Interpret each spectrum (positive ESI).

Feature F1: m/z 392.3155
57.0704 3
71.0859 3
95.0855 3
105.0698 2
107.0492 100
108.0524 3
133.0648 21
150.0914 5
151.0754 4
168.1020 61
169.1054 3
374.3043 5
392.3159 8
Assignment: Likely formula C24H41NO3 ([M+H]+, ion C24H42NO3+). Class: Benzene and substituted derivatives. tR 418 s.
Chance of each structure for C24H41NO3 [M+H]+: CCCCCCCCCCCCCCC(=O)NC(CO)Cc1ccc(O)cc1 (in silico) 16%; not listed 84%
Peaks: 107.0492 C7H7O+; 133.0648 C9H9O+; 150.0914 C9H12NO+; 168.1020 C9H14NO2+; 374.3043 C24H40NO2+ (H2O lost); 392.3159 precursor

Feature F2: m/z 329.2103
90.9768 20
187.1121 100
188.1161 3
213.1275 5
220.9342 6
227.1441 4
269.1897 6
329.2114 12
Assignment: Likely formula C21H28O3 ([M+H]+, ion C21H29O3+). Class: Prenol lipids. tR 423 s.
Chance of each structure for C21H28O3 [M+H]+: methyl 7-oxodehydroabietate, COC(=O)C1(C)CCCC2(C)c3ccc(C(C)C)cc3C(=O)CC12 49%; COC(=O)C1(C)CCCC2(C)c3cc(O)c(C(C)C)cc3C=CC12 14%; C=C(C)c1cc(O)cc2c1CCC1C(C)(C(=O)OC)CCCC21C 6%; not listed 31%
Peaks: 187.1121 C13H15O+; 213.1275 C15H17O+; 269.1897 C19H25O+ (C2H4O2 lost); 329.2114 precursor

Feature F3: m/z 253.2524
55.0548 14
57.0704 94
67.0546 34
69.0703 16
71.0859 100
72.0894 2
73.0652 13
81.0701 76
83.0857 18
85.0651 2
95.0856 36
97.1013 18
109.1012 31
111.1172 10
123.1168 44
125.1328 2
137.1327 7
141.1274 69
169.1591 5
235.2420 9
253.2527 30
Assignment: Ion formula C17H33O+; adduct and structure open. Class: Fatty Acyls. tR 431 s.
Peaks: 55.0548 C4H7+; 57.0704 C4H9+; 67.0546 C5H7+; 69.0703 C5H9+; 71.0859 C5H11+; 73.0652 C4H9O+; 81.0701 C6H9+; 83.0857 C6H11+; 95.0856 C7H11+; 97.1013 C7H13+; 109.1012 C8H13+; 111.1172 C8H15+; 123.1168 C9H15+; 137.1327 C10H17+; 141.1274 C9H17O+; 169.1591 C11H21O+ (C6H12 lost); 235.2420 C17H31+ (H2O lost); 253.2527 precursor

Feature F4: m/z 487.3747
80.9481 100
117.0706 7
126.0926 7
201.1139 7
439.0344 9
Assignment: Not annotated. tR 403 s.

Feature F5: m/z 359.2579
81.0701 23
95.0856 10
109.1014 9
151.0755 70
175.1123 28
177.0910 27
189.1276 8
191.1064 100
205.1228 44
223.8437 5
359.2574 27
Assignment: Ion formula C23H35O3+; adduct and structure open. tR 409 s.
Peaks: 81.0701 C6H9+; 95.0856 C7H11+; 109.1014 C8H13+; 151.0755 C9H11O2+; 175.1123 C12H15O+; 177.0910 C11H13O2+; 189.1276 C13H17O+; 191.1064 C12H15O2+; 205.1228 C13H17O2+; 359.2574 precursor

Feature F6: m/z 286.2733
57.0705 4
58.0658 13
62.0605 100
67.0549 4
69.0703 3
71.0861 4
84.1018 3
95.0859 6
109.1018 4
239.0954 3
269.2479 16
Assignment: [M+H]+ of Pentadecanoyl Ethanolamide (C17H35NO2); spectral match. CCCCCCCCCCCCCCC(=O)NCCO Lipid shorthand: NAE 15:0. The spectrum does not place double bonds or branches. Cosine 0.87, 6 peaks. tR 406 s.
Peaks: 57.0705 C4H9+; 62.0605 C2H8NO+; 67.0549 C5H7+; 69.0703 C5H9+; 71.0861 C5H11+; 95.0859 C7H11+; 109.1018 C8H13+; 269.2479 C17H33O2+ (NH3 lost)

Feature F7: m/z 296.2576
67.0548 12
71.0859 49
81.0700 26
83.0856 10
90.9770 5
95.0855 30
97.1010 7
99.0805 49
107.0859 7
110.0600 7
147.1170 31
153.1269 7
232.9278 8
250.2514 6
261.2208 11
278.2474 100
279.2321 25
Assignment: Ion formula C18H34NO2+; adduct and structure open. tR 403 s.
Peaks: 67.0548 C5H7+; 71.0859 C5H11+; 81.0700 C6H9+; 83.0856 C6H11+; 95.0855 C7H11+; 97.1010 C7H13+; 99.0805 C6H11O+; 107.0859 C8H11+; 110.0600 C6H8NO+; 147.1170 C11H15+; 153.1269 C10H17O+; 261.2208 C18H29O+ (H2O + NH3 lost); 278.2474 C18H32NO+ (H2O lost); 279.2321 C18H31O2+ (NH3 lost)

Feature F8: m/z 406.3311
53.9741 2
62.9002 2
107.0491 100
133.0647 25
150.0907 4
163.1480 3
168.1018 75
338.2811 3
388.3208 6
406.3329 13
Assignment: Likely formula C25H43NO3 ([M+H]+, ion C25H44NO3+). Class: Benzene and substituted derivatives. tR 438 s.
Chance of each structure for C25H43NO3 [M+H]+: CCCCCCCCCCCCCCCC(=O)NC(CO)Cc1ccc(O)cc1 (in silico) 17%; not listed 83%
Peaks: 107.0491 C7H7O+; 133.0647 C9H9O+; 168.1018 C9H14NO2+; 388.3208 C25H42NO2+ (H2O lost); 406.3329 precursor

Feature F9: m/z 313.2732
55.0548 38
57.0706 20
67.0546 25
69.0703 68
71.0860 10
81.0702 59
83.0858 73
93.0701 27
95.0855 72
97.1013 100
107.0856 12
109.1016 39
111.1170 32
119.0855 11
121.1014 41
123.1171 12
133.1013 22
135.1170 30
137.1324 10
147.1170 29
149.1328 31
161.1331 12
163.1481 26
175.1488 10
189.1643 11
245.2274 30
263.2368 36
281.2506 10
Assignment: Ion formula C19H37O3+; adduct and structure open. Class: Fatty Acyls. tR 447 s.
Peaks: 55.0548 C4H7+; 57.0706 C4H9+; 67.0546 C5H7+; 69.0703 C5H9+; 71.0860 C5H11+; 81.0702 C6H9+; 83.0858 C6H11+; 93.0701 C7H9+; 95.0855 C7H11+; 97.1013 C7H13+; 107.0856 C8H11+; 109.1016 C8H13+; 111.1170 C8H15+; 119.0855 C9H11+; 121.1014 C9H13+; 123.1171 C9H15+; 133.1013 C10H13+; 135.1170 C10H15+; 137.1324 C10H17+; 147.1170 C11H15+; 149.1328 C11H17+; 161.1331 C12H17+; 163.1481 C12H19+; 245.2274 C18H29+ (CH8O3 lost); 263.2368 C18H31O+ (CH6O2 lost)

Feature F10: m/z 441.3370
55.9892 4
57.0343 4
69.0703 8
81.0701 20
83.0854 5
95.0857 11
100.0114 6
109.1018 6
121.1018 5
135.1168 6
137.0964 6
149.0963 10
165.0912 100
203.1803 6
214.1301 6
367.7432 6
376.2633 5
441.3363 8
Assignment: Ion formula C29H45O3+; adduct and structure open. Class: Prenol lipids. tR 402 s.
Chance of each structure for C29H44O3 [M+H]+: 13'-hydroxy-alpha-tocotrienol, CC(=CCCC(C)=CCCC(C)=CCCC1(C)CCc2c(C)c(O)c(C)c(C)c2O1)CO 23%; CC(C)=CCC(=O)C(C)CCCC(C)=CCCC1(C)CCc2c(C)c(O)c(C)c(C)c2O1 (in silico) 9%; CC(C)=CCCC(C)=CCCC(C)=CCCC1(C)CCc2c(C)c(OO)c(C)c(C)c2O1 4%; CC(=CCCC(C)=CCCC(C)CCc1c(C)c(O)c(C)c(C)c1O)CCC=C1COC1 3%; not listed 61%
Peaks: 69.0703 C5H9+; 81.0701 C6H9+; 83.0854 C6H11+; 95.0857 C7H11+; 109.1018 C8H13+; 121.1018 C9H13+; 135.1168 C10H15+; 137.0964 C9H13O+; 149.0963 C10H13O+; 165.0912 C10H13O2+; 203.1803 C15H23+; 441.3363 precursor

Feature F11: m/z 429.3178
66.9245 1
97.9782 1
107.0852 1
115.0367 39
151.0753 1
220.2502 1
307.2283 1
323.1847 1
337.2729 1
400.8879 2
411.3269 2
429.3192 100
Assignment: Likely formula C22H46O6 ([M+Na]+, ion C22H46NaO6+). tR 409 s.
Peaks: 115.0367 C3H8NaO3+; 429.3192 precursor

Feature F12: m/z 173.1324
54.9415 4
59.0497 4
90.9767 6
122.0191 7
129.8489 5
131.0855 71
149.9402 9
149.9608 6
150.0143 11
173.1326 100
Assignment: Ion formula C13H17+; adduct and structure open. tR 421 s.
Peaks: 131.0855 C10H11+ (C3H6 lost); 173.1326 precursor

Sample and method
Organism or sample type: Rattus norvegicus
MS platform: Q Exactive
Preparation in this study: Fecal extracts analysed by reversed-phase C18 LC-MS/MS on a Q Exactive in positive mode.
Treatment: control diet
Material: feces
Study: ONR Primary - Rat - fecal
MassIVE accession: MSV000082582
